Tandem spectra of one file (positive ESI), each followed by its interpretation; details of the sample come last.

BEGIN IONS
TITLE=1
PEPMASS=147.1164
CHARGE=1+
147.1166 100 C11H15+ precursor
105.0698 50 C8H9+ loss of C3H6
119.0854 45 C9H11+ loss of C2H4
91.0541 18 C7H7+ loss of C4H8
145.1010 4
93.0698 4 C7H9+ loss of C4H6
67.0545 3 C5H7+ loss of C6H8
123.9642 3
106.0729 3
55.0547 3 C4H7+ loss of C7H8
81.0699 3 C6H9+ loss of C5H6
79.0543 3 C6H7+ loss of C5H8
120.0887 2
69.0700 2
117.0698 2
118.0724 1
107.0854 1
131.0845 1
END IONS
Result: Composition C11H15+; not identified further. Retention 271 s.

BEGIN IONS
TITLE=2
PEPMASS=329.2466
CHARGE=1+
329.2472 100 C22H33O2+ precursor
255.2103 85 C19H27+ loss of C3H6O2
161.1321 51 C12H17+
173.1323 37 C13H17+
147.1166 31 C11H15+
135.1165 30 C10H15+
175.1481 25 C13H19+
121.1012 24 C9H13+
145.1008 24 C11H13+
119.0854 21 C9H11+
107.0850 19 C8H11+
81.0699 18 C6H9+
159.1166 17 C12H15+
311.2371 17 C22H31O+ loss of H2O
149.1322 16 C11H17+
93.0697 15 C7H9+
109.1010 15 C8H13+
133.1007 15 C10H13+
193.1215 15 C12H17O2+
105.0697 13 C8H9+
219.1377 11 C14H19O2+
247.1686 11 C16H23O2+ loss of C6H10
END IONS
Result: Composition C22H33O2+; not identified further. Retention 276 s.

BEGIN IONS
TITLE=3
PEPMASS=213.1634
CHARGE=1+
213.1634 100 C16H21+ precursor
157.1010 26 C12H13+ loss of C4H8
171.1165 17 C13H15+ loss of C3H6
143.0853 10 C11H11+ loss of C5H10
117.0698 9 C9H9+ loss of C7H12
131.0853 7 C10H11+ loss of C6H10
105.0697 6 C8H9+
185.1320 6 C14H17+ loss of C2H4
145.1010 6 C11H13+ loss of C5H8
119.0854 5 C9H11+ loss of C7H10
195.1168 4
95.0854 3 C7H11+
81.0698 3 C6H9+
129.0694 2 C10H9+ loss of C6H12
133.1009 2 C10H13+ loss of C6H8
83.0855 2 C6H11+
91.0541 2 C7H7+
198.1399 2
69.0700 2 C5H9+
55.0546 2 C4H7+
79.0542 1
170.1053 1
END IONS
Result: Composition C16H21+; not identified further. Retention 272 s.

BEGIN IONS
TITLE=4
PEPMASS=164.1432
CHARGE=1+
164.1429 100 C11H18N+ precursor
107.0854 24 C8H11+ loss of C3H7N
105.0699 18 C8H9+ loss of C3H9N
121.1010 17 C9H13+ loss of C2H5N
147.1168 17 C11H15+ loss of NH3
81.0700 15 C6H9+ loss of C5H9N
93.0697 13 C7H9+ loss of C4H9N
119.0857 11 C9H11+ loss of C2H7N
95.0852 9 C7H11+ loss of C4H7N
91.0541 6 C7H7+ loss of C4H11N
67.0544 6 C5H7+ loss of C6H11N
113.9635 6
79.0541 4 C6H7+ loss of C5H11N
135.1165 3 C10H15+ loss of CH3N
69.0699 3 C5H9+ loss of C6H9N
100.0240 3
131.9743 3
97.0646 2
108.0884 2
109.0643 2
83.0854 2 C6H11+ loss of C5H7N
96.0887 2
END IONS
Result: Composition C11H18N+; not identified further. Retention 269 s.

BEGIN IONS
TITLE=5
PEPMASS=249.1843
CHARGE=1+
249.1843 100 C16H25O2+ precursor
121.1010 73 C9H13+
93.0699 31 C7H9+
135.1167 25 C10H15+
79.0544 24 C6H7+
107.0855 19 C8H11+
123.0440 17 C7H7O2+
81.0700 17 C6H9+
133.1014 16 C10H13+
95.0857 15 C7H11+
137.0963 13 C9H13O+
231.1747 12 C16H23O+ loss of H2O
67.0548 12 C5H7+
147.1172 10 C11H15+
119.0859 10 C9H11+
91.0546 10 C7H7+
149.0969 8
213.1642 5 C16H21+ loss of 2 H2O
163.0749 4 C10H11O2+ loss of C6H14
153.0917 4 C9H13O2+ loss of C7H12
83.0862 4 C6H11+
135.0808 4 C9H11O+
END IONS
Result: Composition C16H25O2+; not identified further. Retention 267 s.

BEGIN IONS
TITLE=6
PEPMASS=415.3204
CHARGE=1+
415.3201 100 C27H43O3+ precursor
397.3094 45 C27H41O2+ loss of H2O
109.1010 21 C8H13+
230.1202 18
159.1163 17 C12H15+
379.2998 16 C27H39O+ loss of 2 H2O
253.1953 15 C19H25+
67.0544 13 C5H7+
81.0699 13 C6H9+
145.1010 12 C11H13+
197.1322 10 C15H17+
107.0854 9 C8H11+
398.3140 9
95.0854 9 C7H11+
133.1012 5 C10H13+
171.1164 4 C13H15+
147.1161 4 C11H15+
105.0697 4 C8H9+
93.0697 4 C7H9+
251.1795 4
157.1012 4 C12H13+
355.2613 4 C24H35O2+ loss of C3H8O
END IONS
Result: Composition C27H43O3+; not identified further. Likely class: Steroids and steroid derivatives. Retention 270 s.

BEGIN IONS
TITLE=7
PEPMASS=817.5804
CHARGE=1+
355.2628 100 C24H35O2+
373.2732 43 C24H37O3+
159.1165 20 C12H15+
337.2519 17 C24H33O+
356.2656 15
161.1322 12 C12H17+
173.1321 9 C13H17+
147.1169 7 C11H15+
213.1636 6 C16H21+
319.2429 6 C24H31+
135.1164 6 C10H15+
374.2750 6
199.1474 6 C15H19+
81.0699 6 C6H9+
181.1222 5 C11H17O2+
145.1011 5 C11H13+
109.1010 5 C8H13+
105.0698 5 C8H9+
121.1010 5 C9H13+
107.0855 5 C8H11+
255.2108 4 C19H27+
175.1482 4 C13H19+
END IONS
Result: Composition C48H81O10+; not identified further. Retention 271 s.
Structure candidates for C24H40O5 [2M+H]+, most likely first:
- 0.30 Muricholic acid, CC(CCC(=O)O)C1CCC2C3C(O)C(O)C4CC(O)CCC4(C)C3CCC12C
- 0.70 none of these

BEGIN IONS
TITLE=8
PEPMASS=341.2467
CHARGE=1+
341.2472 100 C23H33O2+ precursor
323.2370 12 C23H31O+ loss of H2O
171.1163 12 C13H15+
281.2265 12 C21H29+ loss of C2H4O2
159.1167 9 C12H15+
213.1635 9 C16H21+
95.0856 9 C7H11+
199.1481 8 C15H19+
161.1334 6
231.1380 5 C15H19O2+
147.1161 4 C11H15+
81.0699 4 C6H9+
107.0853 4 C8H11+
93.0697 4 C7H9+
119.0852 4 C9H11+
173.1324 4 C13H17+
135.1169 4 C10H15+
185.1322 3 C14H17+
145.1008 3 C11H13+
201.1641 3 C15H21+
279.2114 3 C21H27+ loss of C2H6O2
305.2250 3 C23H29+ loss of 2 H2O
END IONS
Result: Composition C23H33O2+; not identified further. Retention 275 s.

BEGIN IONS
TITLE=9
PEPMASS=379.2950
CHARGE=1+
361.2848 100 C22H37N2O2+ loss of H2O
72.0809 56 C4H10N+
344.2575 45 C22H34NO2+ loss of H2O + NH3
81.0697 22 C6H9+
147.0806 21 C10H11O+
379.2957 19 C22H39N2O3+ precursor
175.0754 17 C11H11O2+
362.2887 15
67.0545 14 C5H7+
273.1838 13
163.0752 12 C10H11O2+
290.2112 7 C18H28NO2+ loss of C4H11NO
151.0749 6 C9H11O2+
345.2596 6
161.0965 6 C11H13O+
227.1789 6
203.1067 5 C13H15O2+
69.0700 5 C5H9+
175.1121 5 C12H15O+
194.1174 5 C11H16NO2+
245.1903 5 C17H25O+
121.1008 5 C9H13+
END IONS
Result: Likely formula C22H38N2O3 ([M+H]+, ion C22H39N2O3+). Retention 277 s.

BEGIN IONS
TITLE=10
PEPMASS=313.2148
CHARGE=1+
313.2153 100 C21H29O2+ precursor
171.1166 85 C13H15+
119.0854 80 C9H11+
133.1010 70 C10H13+
157.1010 52 C12H13+
159.1166 39 C12H15+
145.1009 34 C11H13+
185.1322 32 C14H17+
199.1478 28 C15H19+
173.1322 23 C13H17+
95.0854 17 C7H11+
213.1635 13 C16H21+
81.0699 11 C6H9+
85.0648 10 C5H9O+
183.1165 9 C14H15+
121.1010 9 C9H13+
109.1011 9 C8H13+
295.2050 9 C21H27O+ loss of H2O
143.0853 8 C11H11+
277.1941 8 C21H25+ loss of 2 H2O
131.0855 7 C10H11+
197.1321 7 C15H17+
END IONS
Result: Ion formula probably C21H29O2+. Retention 271 s.

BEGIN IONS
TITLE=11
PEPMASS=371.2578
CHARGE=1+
371.2574 100 C24H35O3+ precursor
353.2472 76 C24H33O2+ loss of H2O
335.2367 29 C24H31O+ loss of 2 H2O
159.1167 25 C12H15+
157.1014 19 C12H13+
175.1113 19 C12H15O+
147.1166 18 C11H15+
145.1009 14 C11H13+
133.1004 13 C10H13+
317.2275 12
354.2489 11
211.1477 11 C16H19+
95.0853 11 C7H11+
135.1164 11 C10H15+
199.1477 10 C15H19+
121.1008 10 C9H13+
119.0852 9 C9H11+
105.0695 9 C8H9+
107.0852 9 C8H11+
183.1167 9 C14H15+
81.0699 9 C6H9+
197.1324 8 C15H17+
END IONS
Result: Composition C24H35O3+; not identified further. Retention 262 s.

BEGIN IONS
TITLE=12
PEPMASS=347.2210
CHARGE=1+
347.2213 100 C21H31O4+ precursor
329.2116 19 C21H29O3+ loss of H2O
149.1328 12 C11H17+
265.1436 7 C15H21O4+ loss of C6H10
135.1164 7 C10H15+
311.1992 7 C21H27O2+ loss of 2 H2O
282.2427 6
95.0852 5 C7H11+
151.0754 5 C9H11O2+
265.1935 5 C20H25+ loss of CH6O4
159.1170 4 C12H15+
107.0854 4 C8H11+
315.0571 4
287.1271 3
81.0701 3 C6H9+
254.2010 3
177.1270 3 C12H17O+
102.0967 3
52.9434 3
END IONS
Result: Composition C21H31O4+; not identified further. Likely class: Steroids and steroid derivatives. Retention 264 s.
Structure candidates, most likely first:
- 0.30 Tetrahydrocortisone, CC12CCC(O)CC1CCC1C2C(=O)CC2(C)C1CCC2(O)C(=O)CO as [M+H-H2O]+
- 0.15 CC12CCCC=C1CCC1C2C(=O)CC2(C)C1CCC2(O)C(=O)CO as [M+H]+
- 0.08 CC12CCC3C(CCC4CCCCC43C)C1=CC(=O)C2C(=O)C(O)O as [M+H]+
- 0.04 CC12CC(=O)C3C(CCC4CC(O)CCC43C)C1CC=C2CC(=O)O as [M+H]+
- 0.03 CC12CC(=O)C3C(CCC4CC(O)CCC43C)C1CCC2C(=O)C=O as [M+H]+ (in silico)
- 0.40 none of these

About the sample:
Organism or sample type: Rattus
Acquired on: Q Exactive
Preparation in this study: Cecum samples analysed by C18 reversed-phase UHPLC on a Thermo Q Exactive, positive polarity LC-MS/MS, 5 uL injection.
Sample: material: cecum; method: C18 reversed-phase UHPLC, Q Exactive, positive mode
Data set: SEED - Rat Cecum
Accession: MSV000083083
